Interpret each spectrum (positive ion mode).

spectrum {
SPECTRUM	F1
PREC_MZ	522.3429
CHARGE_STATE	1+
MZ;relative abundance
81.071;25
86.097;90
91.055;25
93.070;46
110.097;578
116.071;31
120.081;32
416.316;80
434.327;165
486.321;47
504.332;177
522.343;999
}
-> The ion is C29H48NO7+. (p = 0.99). tR 6.8 min.
Assigned peaks: 522.343 C29H48NO7+ (precursor); 504.332 C29H46NO6+ (loss of H2O); 486.321 C29H44NO5+ (loss of 2 H2O); 434.327 C26H44NO4+ (loss of C3H4O3); 416.316 C26H42NO3+; 116.071 C5H10NO2+; 110.097 C7H12N+; 93.070 C7H9+; 91.055 C7H7+; 86.097 C5H12N+; 81.071 C6H9+

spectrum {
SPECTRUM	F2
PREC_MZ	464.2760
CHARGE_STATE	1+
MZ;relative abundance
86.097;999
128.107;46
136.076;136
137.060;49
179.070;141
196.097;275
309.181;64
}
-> C24H38N3O6+; most likely C24H37N3O6 as [M+H]+. No structure assigned. (p = 0.98). tR 7.0 min.
Assigned peaks: 309.181 C16H25N2O4+; 196.097 C10H14NO3+; 179.070 C10H11O3+; 137.060 C8H9O2+; 136.076 C8H10NO+; 128.107 C7H14NO+; 86.097 C5H12N+

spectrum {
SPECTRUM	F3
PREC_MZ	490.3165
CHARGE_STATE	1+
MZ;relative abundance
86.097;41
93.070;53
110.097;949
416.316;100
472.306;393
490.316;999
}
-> The ion is C28H44NO6+. (p = 1.00). tR 6.8 min.
Assigned peaks: 490.316 C28H44NO6+ (precursor); 472.306 C28H42NO5+ (loss of H2O); 416.316 C26H42NO3+ (loss of C2H2O3); 110.097 C7H12N+; 93.070 C7H9+; 86.097 C5H12N+

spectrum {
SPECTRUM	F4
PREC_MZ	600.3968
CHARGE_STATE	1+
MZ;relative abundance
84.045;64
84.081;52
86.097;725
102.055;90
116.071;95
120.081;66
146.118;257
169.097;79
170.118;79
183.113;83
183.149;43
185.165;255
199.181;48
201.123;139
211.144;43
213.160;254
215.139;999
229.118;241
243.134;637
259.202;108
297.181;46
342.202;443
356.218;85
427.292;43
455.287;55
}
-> C29H54N5O8+; most likely C29H53N5O8 as [M+H]+. No structure assigned. (p = 0.99). tR 7.0 min.
Assigned peaks: 455.287 C22H39N4O6+; 427.292 C21H39N4O5+; 356.218 C17H30N3O5+; 342.202 C16H28N3O5+; 297.181 C15H25N2O4+; 259.202 C13H27N2O3+; 243.134 C11H19N2O4+; 229.118 C10H17N2O4+; 215.139 C10H19N2O3+; 213.160 C11H21N2O2+; 211.144 C11H19N2O2+; 201.123 C9H17N2O3+; 199.181 C11H23N2O+; 185.165 C10H21N2O+; 183.149 C10H19N2O+; 183.113 C9H15N2O2+; 170.118 C9H16NO2+; 169.097 C8H13N2O2+; 146.118 C7H16NO2+; 116.071 C5H10NO2+; 102.055 C4H8NO2+; 86.097 C5H12N+; 84.081 C5H10N+; 84.045 C4H6NO+

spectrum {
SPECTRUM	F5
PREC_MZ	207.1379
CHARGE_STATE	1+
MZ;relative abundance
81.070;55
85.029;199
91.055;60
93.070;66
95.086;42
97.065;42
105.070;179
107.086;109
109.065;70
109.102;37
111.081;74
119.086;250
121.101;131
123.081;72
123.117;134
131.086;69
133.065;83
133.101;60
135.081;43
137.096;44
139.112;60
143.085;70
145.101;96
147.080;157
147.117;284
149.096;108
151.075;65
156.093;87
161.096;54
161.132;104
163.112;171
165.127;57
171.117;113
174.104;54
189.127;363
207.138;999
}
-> The ion is C13H19O2+. Possibly formed in the source. (p = 1.00). tR 7.1 min.
Assigned peaks: 207.138 C13H19O2+ (precursor); 189.127 C13H17O+ (loss of H2O); 174.104 C12H14O+•; 171.117 C13H15+ (loss of 2 H2O); 165.127 C11H17O+ (loss of C2H2O); 163.112 C11H15O+ (loss of C2H4O); 161.132 C12H17+ (loss of CH2O2); 161.096 C11H13O+ (loss of C2H6O); 156.093 C12H12+•; 151.075 C9H11O2+ (loss of C4H8); 149.096 C10H13O+ (loss of C3H6O); 147.117 C11H15+ (loss of C2H4O2); 147.080 C10H11O+ (loss of C3H8O); 145.101 C11H13+ (loss of C2H6O2); 143.085 C11H11+ (loss of C2H8O2); 139.112 C9H15O+ (loss of C4H4O); 137.096 C9H13O+ (loss of C4H6O); 135.081 C9H11O+ (loss of C4H8O); 133.101 C10H13+ (loss of C3H6O2); 133.065 C9H9O+ (loss of C4H10O); 131.086 C10H11+ (loss of C3H8O2); 123.117 C9H15+ (loss of C4H4O2); 123.081 C8H11O+ (loss of C5H8O); 121.101 C9H13+ (loss of C4H6O2); 119.086 C9H11+ (loss of C4H8O2); 111.081 C7H11O+ (loss of C6H8O); 109.102 C8H13+ (loss of C5H6O2); 109.065 C7H9O+ (loss of C6H10O); 107.086 C8H11+; 105.070 C8H9+; 97.065 C6H9O+; 95.086 C7H11+; 93.070 C7H9+; 91.055 C7H7+; 85.029 C4H5O2+; 81.070 C6H9+

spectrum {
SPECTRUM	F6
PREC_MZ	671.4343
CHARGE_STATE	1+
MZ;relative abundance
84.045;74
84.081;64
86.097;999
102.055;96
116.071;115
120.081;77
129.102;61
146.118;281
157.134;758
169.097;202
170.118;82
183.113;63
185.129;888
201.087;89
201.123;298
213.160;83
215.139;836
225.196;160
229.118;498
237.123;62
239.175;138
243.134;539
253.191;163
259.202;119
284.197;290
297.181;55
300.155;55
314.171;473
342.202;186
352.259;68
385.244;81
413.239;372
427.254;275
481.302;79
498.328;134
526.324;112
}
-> C32H59N6O9+; most likely C32H58N6O9 as [M+H]+. No structure assigned. (p = 0.99). tR 7.1 min.
Assigned peaks: 526.324 C25H44N5O7+; 498.328 C24H44N5O6+; 481.302 C24H41N4O6+; 427.254 C20H35N4O6+; 413.239 C19H33N4O6+; 352.259 C19H34N3O3+; 342.202 C16H28N3O5+; 314.171 C14H24N3O5+; 300.155 C13H22N3O5+; 297.181 C15H25N2O4+; 284.197 C14H26N3O3+; 259.202 C13H27N2O3+; 253.191 C14H25N2O2+; 243.134 C11H19N2O4+; 239.175 C13H23N2O2+; 237.123 C12H17N2O3+; 229.118 C10H17N2O4+; 225.196 C13H25N2O+; 215.139 C10H19N2O3+; 213.160 C11H21N2O2+; 201.123 C9H17N2O3+; 201.087 C8H13N2O4+; 185.129 C9H17N2O2+; 183.113 C9H15N2O2+; 170.118 C9H16NO2+; 169.097 C8H13N2O2+; 157.134 C8H17N2O+; 146.118 C7H16NO2+; 116.071 C5H10NO2+; 102.055 C4H8NO2+; 86.097 C5H12N+; 84.081 C5H10N+; 84.045 C4H6NO+

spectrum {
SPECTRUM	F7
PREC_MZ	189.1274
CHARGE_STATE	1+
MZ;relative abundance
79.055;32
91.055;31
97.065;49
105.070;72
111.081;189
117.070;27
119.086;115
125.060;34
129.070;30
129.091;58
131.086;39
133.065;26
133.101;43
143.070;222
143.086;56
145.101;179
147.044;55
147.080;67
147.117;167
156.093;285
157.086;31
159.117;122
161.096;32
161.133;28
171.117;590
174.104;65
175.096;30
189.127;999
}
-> The ion is C13H17O+. (p = 1.00). tR 7.1 min.
Assigned peaks: 189.127 C13H17O+ (precursor); 174.104 C12H14O+•; 171.117 C13H15+ (loss of H2O); 161.133 C12H17+ (loss of CO); 161.096 C11H13O+ (loss of C2H4); 159.117 C12H15+ (loss of CH2O); 156.093 C12H12+•; 147.117 C11H15+ (loss of C2H2O); 147.080 C10H11O+ (loss of C3H6); 145.101 C11H13+ (loss of C2H4O); 143.086 C11H11+ (loss of C2H6O); 133.101 C10H13+ (loss of C3H4O); 133.065 C9H9O+ (loss of C4H8); 131.086 C10H11+ (loss of C3H6O); 129.070 C10H9+ (loss of C3H8O); 119.086 C9H11+ (loss of C4H6O); 117.070 C9H9+ (loss of C4H8O); 111.081 C7H11O+ (loss of C6H6); 105.070 C8H9+ (loss of C5H8O); 97.065 C6H9O+ (loss of C7H8); 91.055 C7H7+ (loss of C6H10O); 79.055 C6H7+

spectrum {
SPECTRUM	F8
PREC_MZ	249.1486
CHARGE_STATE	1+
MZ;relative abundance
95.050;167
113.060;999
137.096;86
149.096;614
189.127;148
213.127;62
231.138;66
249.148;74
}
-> The ion is C15H21O3+. (p = 1.00). tR 6.9 min.
Assigned peaks: 249.148 C15H21O3+ (precursor); 231.138 C15H19O2+ (loss of H2O); 213.127 C15H17O+ (loss of 2 H2O); 189.127 C13H17O+ (loss of C2H4O2); 149.096 C10H13O+; 137.096 C9H13O+; 113.060 C6H9O2+; 95.050 C6H7O+

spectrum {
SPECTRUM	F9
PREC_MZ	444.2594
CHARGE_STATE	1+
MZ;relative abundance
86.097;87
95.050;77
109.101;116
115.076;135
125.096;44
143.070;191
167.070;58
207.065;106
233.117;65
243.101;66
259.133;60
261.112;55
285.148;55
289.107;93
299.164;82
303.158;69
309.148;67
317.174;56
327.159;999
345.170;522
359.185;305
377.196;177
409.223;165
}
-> C22H38NO8+; most likely C22H34O8 as [M+NH4]+. No structure assigned. (p = 0.98). tR 7.0 min.
Assigned peaks: 409.223 C22H33O7+ (loss of H2O + NH3); 377.196 C21H29O6+ (loss of CH9NO2); 359.185 C21H27O5+ (loss of CH11NO3); 345.170 C20H25O5+ (loss of C2H13NO3); 327.159 C20H23O4+; 317.174 C19H25O4+; 299.164 C19H23O3+; 243.101 C15H15O3+; 233.117 C14H17O3+; 207.065 C11H11O4+; 167.070 C9H11O3+; 143.070 C7H11O3+; 125.096 C8H13O+; 115.076 C6H11O2+; 109.101 C8H13+; 95.050 C6H7O+

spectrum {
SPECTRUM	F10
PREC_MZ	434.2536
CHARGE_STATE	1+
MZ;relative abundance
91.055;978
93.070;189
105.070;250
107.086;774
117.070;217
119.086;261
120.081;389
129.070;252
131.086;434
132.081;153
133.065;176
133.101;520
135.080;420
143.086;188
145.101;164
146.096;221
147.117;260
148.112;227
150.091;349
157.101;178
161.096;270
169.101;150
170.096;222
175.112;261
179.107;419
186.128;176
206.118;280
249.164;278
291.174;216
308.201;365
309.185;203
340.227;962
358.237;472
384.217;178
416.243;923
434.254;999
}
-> C24H36NO6+; most likely C24H35NO6 as [M+H]+. No structure assigned. (p = 0.89). tR 6.8 min.
Assigned peaks: 434.254 C24H36NO6+ (precursor); 416.243 C24H34NO5+ (loss of H2O); 384.217 C23H30NO4+ (loss of CH6O2); 358.237 C22H32NO3+ (loss of C2H4O3); 340.227 C22H30NO2+ (loss of C2H6O4); 309.185 C21H25O2+; 308.201 C21H26NO+; 291.174 C21H23O+; 206.118 C12H16NO2+; 186.128 C13H16N+; 179.107 C11H15O2+; 175.112 C12H15O+; 170.096 C12H12N+; 169.101 C13H13+; 161.096 C11H13O+; 157.101 C12H13+; 150.091 C9H12NO+; 148.112 C10H14N+; 147.117 C11H15+; 146.096 C10H12N+; 145.101 C11H13+; 143.086 C11H11+; 135.080 C9H11O+; 133.101 C10H13+; 133.065 C9H9O+; 132.081 C9H10N+; 131.086 C10H11+; 129.070 C10H9+; 119.086 C9H11+; 117.070 C9H9+; 107.086 C8H11+; 105.070 C8H9+; 93.070 C7H9+; 91.055 C7H7+

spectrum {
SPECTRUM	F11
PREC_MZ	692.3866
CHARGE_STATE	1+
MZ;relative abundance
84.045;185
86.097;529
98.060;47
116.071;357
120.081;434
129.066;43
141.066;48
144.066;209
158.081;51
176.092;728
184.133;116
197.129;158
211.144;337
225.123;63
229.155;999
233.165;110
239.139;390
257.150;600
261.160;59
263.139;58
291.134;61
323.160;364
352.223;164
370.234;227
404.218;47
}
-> C34H54N5O10+; most likely C34H53N5O10 as [M+H]+. No structure assigned. (p = 0.96). tR 6.9 min.
Assigned peaks: 404.218 C21H30N3O5+; 370.234 C18H32N3O5+; 352.223 C18H30N3O4+; 323.160 C16H23N2O5+; 291.134 C15H19N2O4+; 263.139 C14H19N2O3+; 261.160 C15H21N2O2+; 257.150 C12H21N2O4+; 239.139 C12H19N2O3+; 233.165 C14H21N2O+; 229.155 C11H21N2O3+; 225.123 C11H17N2O3+; 211.144 C11H19N2O2+; 197.129 C10H17N2O2+; 184.133 C10H18NO2+; 176.092 C7H14NO4+; 158.081 C7H12NO3+; 144.066 C6H10NO3+; 141.066 C6H9N2O2+; 129.066 C5H9N2O2+; 116.071 C5H10NO2+; 98.060 C5H8NO+; 86.097 C5H12N+; 84.045 C4H6NO+

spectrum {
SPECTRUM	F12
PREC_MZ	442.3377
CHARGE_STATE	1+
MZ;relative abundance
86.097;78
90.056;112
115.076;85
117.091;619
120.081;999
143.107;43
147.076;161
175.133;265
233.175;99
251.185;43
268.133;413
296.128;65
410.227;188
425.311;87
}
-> The ion is C21H48NO8+. Class: Organooxygen compounds. (p = 0.98). tR 7.1 min.
Assigned peaks: 425.311 C21H45O8+ (loss of NH3); 251.185 C12H27O5+; 233.175 C12H25O4+; 175.133 C9H19O3+; 143.107 C8H15O2+; 117.091 C6H13O2+; 115.076 C6H11O2+

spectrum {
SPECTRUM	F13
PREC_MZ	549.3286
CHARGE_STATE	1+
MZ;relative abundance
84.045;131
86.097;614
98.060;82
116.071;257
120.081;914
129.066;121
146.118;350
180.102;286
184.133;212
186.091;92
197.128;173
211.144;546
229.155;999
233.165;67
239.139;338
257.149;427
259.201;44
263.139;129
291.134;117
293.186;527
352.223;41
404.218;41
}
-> C28H45N4O7+; most likely C28H44N4O7 as [M+H]+. No structure assigned. Class: Polypeptides. (p = 0.91). tR 6.9 min.
Assigned peaks: 404.218 C21H30N3O5+; 352.223 C18H30N3O4+; 293.186 C16H25N2O3+; 291.134 C15H19N2O4+; 263.139 C14H19N2O3+; 259.201 C13H27N2O3+; 257.149 C12H21N2O4+; 239.139 C12H19N2O3+; 233.165 C14H21N2O+; 229.155 C11H21N2O3+; 211.144 C11H19N2O2+; 197.128 C10H17N2O2+; 186.091 C12H12NO+; 184.133 C10H18NO2+; 180.102 C10H14NO2+; 146.118 C7H16NO2+; 129.066 C5H9N2O2+; 116.071 C5H10NO2+; 98.060 C5H8NO+; 86.097 C5H12N+; 84.045 C4H6NO+

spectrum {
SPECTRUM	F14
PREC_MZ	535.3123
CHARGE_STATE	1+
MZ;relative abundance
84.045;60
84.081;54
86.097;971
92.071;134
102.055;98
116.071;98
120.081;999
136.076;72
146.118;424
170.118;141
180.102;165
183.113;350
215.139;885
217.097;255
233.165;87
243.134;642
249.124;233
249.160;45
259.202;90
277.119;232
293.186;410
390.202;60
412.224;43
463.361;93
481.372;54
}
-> C27H43N4O7+; most likely C27H42N4O7 as [M+H]+. No structure assigned. Class: Polypeptides. (p = 0.98). tR 6.7 min.
Assigned peaks: 390.202 C20H28N3O5+; 293.186 C16H25N2O3+; 277.119 C14H17N2O4+; 259.202 C13H27N2O3+; 249.160 C14H21N2O2+; 249.124 C13H17N2O3+; 243.134 C11H19N2O4+; 233.165 C14H21N2O+; 217.097 C12H13N2O2+; 215.139 C10H19N2O3+; 183.113 C9H15N2O2+; 180.102 C10H14NO2+; 170.118 C9H16NO2+; 146.118 C7H16NO2+; 136.076 C8H10NO+; 116.071 C5H10NO2+; 102.055 C4H8NO2+; 92.071 C3H10NO2+; 86.097 C5H12N+; 84.081 C5H10N+; 84.045 C4H6NO+

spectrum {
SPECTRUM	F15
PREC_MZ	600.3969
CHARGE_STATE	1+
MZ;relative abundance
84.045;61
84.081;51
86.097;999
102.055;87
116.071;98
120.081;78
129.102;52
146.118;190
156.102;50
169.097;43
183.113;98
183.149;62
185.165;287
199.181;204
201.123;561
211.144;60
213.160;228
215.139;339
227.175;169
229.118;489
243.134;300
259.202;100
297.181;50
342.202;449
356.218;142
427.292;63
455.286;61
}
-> C29H54N5O8+; most likely C29H53N5O8 as [M+H]+. No structure assigned. (p = 0.98). tR 6.8 min.
Assigned peaks: 455.286 C22H39N4O6+; 427.292 C21H39N4O5+; 356.218 C17H30N3O5+; 342.202 C16H28N3O5+; 297.181 C15H25N2O4+; 259.202 C13H27N2O3+; 243.134 C11H19N2O4+; 229.118 C10H17N2O4+; 227.175 C12H23N2O2+; 215.139 C10H19N2O3+; 213.160 C11H21N2O2+; 211.144 C11H19N2O2+; 201.123 C9H17N2O3+; 199.181 C11H23N2O+; 185.165 C10H21N2O+; 183.149 C10H19N2O+; 183.113 C9H15N2O2+; 169.097 C8H13N2O2+; 156.102 C8H14NO2+; 146.118 C7H16NO2+; 116.071 C5H10NO2+; 102.055 C4H8NO2+; 86.097 C5H12N+; 84.081 C5H10N+; 84.045 C4H6NO+

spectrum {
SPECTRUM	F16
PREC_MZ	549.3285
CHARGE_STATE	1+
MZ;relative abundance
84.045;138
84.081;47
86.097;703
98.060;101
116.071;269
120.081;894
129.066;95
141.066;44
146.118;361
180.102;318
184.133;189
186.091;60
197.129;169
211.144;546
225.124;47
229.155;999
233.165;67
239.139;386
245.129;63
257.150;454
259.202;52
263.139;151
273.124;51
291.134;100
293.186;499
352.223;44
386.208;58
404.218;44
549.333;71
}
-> C28H45N4O7+; most likely C28H44N4O7 as [M+H]+. No structure assigned. Class: Polypeptides. (p = 0.91). tR 7.0 min.
Assigned peaks: 549.333 C28H45N4O7+ (precursor); 404.218 C21H30N3O5+; 386.208 C21H28N3O4+; 352.223 C18H30N3O4+; 293.186 C16H25N2O3+; 291.134 C15H19N2O4+; 273.124 C15H17N2O3+; 263.139 C14H19N2O3+; 259.202 C13H27N2O3+; 257.150 C12H21N2O4+; 245.129 C14H17N2O2+; 239.139 C12H19N2O3+; 233.165 C14H21N2O+; 229.155 C11H21N2O3+; 225.124 C11H17N2O3+; 211.144 C11H19N2O2+; 197.129 C10H17N2O2+; 186.091 C12H12NO+; 184.133 C10H18NO2+; 180.102 C10H14NO2+; 146.118 C7H16NO2+; 141.066 C6H9N2O2+; 129.066 C5H9N2O2+; 116.071 C5H10NO2+; 98.060 C5H8NO+; 86.097 C5H12N+; 84.081 C5H10N+; 84.045 C4H6NO+

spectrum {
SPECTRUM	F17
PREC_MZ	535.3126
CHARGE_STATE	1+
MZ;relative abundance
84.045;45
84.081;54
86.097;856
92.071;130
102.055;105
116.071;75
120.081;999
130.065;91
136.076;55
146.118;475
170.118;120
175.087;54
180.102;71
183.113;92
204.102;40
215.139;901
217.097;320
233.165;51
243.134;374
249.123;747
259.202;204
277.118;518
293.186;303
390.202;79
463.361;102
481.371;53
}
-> C27H43N4O7+; most likely C27H42N4O7 as [M+H]+. No structure assigned. Class: Polypeptides. (p = 0.98). tR 6.9 min.
Assigned peaks: 390.202 C20H28N3O5+; 293.186 C16H25N2O3+; 277.118 C14H17N2O4+; 259.202 C13H27N2O3+; 249.123 C13H17N2O3+; 243.134 C11H19N2O4+; 233.165 C14H21N2O+; 217.097 C12H13N2O2+; 215.139 C10H19N2O3+; 204.102 C12H14NO2+; 183.113 C9H15N2O2+; 180.102 C10H14NO2+; 175.087 C10H11N2O+; 170.118 C9H16NO2+; 146.118 C7H16NO2+; 136.076 C8H10NO+; 130.065 C9H8N+; 116.071 C5H10NO2+; 102.055 C4H8NO2+; 92.071 C3H10NO2+; 86.097 C5H12N+; 84.081 C5H10N+; 84.045 C4H6NO+

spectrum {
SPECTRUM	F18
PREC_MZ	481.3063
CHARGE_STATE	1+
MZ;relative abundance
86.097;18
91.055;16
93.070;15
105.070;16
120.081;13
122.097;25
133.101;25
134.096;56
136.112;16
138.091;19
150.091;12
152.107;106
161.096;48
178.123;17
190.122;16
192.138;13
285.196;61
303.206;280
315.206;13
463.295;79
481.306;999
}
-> The ion is C29H41N2O4+. (p = 0.98). tR 6.9 min.
Assigned peaks: 481.306 C29H41N2O4+ (precursor); 463.295 C29H39N2O3+ (loss of H2O); 315.206 C19H27N2O2+; 303.206 C18H27N2O2+; 285.196 C18H25N2O+; 192.138 C12H18NO+; 190.122 C12H16NO+; 178.123 C11H16NO+; 161.096 C11H13O+; 152.107 C9H14NO+; 150.091 C9H12NO+; 138.091 C8H12NO+; 136.112 C9H14N+; 134.096 C9H12N+; 133.101 C10H13+; 122.097 C8H12N+; 105.070 C8H9+; 93.070 C7H9+; 91.055 C7H7+; 86.097 C5H12N+

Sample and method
Organism listed for the study: Lingulodinium
Instrument: Q Exactive
Study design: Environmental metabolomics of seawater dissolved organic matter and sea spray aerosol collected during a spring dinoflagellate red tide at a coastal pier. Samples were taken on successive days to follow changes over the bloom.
Method: positive mode
Setting: coastal pier, red tide bloom
Material: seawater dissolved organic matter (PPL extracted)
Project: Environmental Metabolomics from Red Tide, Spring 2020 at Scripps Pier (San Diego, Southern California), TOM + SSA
